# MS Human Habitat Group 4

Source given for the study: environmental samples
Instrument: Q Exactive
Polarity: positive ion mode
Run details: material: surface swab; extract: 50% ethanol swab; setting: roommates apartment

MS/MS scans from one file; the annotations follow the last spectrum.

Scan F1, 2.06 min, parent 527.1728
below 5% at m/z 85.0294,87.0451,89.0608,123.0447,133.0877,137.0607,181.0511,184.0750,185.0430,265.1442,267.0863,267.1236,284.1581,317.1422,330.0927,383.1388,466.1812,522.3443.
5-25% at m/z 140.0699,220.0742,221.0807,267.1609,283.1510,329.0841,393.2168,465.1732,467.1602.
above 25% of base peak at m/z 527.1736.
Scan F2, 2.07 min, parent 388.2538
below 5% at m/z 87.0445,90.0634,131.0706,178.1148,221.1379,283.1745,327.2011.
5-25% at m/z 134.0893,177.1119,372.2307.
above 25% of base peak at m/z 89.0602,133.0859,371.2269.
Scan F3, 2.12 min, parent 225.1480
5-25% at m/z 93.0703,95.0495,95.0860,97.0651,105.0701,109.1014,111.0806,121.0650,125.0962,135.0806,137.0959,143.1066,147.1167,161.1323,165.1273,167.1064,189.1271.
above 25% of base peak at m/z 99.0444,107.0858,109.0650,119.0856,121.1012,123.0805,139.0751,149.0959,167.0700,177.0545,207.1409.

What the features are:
F1 (527.1728): C22H32NaO13+; most likely C22H32O13 as [M+Na]+. No structure assigned. Class: Saccharolipids.
Ranked candidates for C22H32O13 [M+Na]+: COc1cc(CC(O)CO)ccc1OC1OC(COC(=O)CC(C)(O)CC(=O)O)C(O)C(O)C1O (in silico) (0.16); something else (0.84)
F2 (388.2538): Assigned ions: 371.2269 C16H35O9+, 133.0859 C6H13O3+, 89.0602 C4H9O2+. [M+NH4]+ of C16H34O9: Octaethylene glycol, OCCOCCOCCOCCOCCOCCOCCOCCO. Class: Organooxygen compounds.
Ranked candidates for C16H34O9 [M+NH4]+: Octaethylene glycol, OCCOCCOCCOCCOCCOCCOCCOCCO (0.90); something else (0.10)
F3 (225.1480): Peaks explained: 167.0700 C9H11O3+, 149.0959 C10H13O+, 139.0751 C8H11O2+, 123.0805 C8H11O+, 121.1012 C9H13+, 99.0444 C5H7O2+. The ion is C13H21O3+.
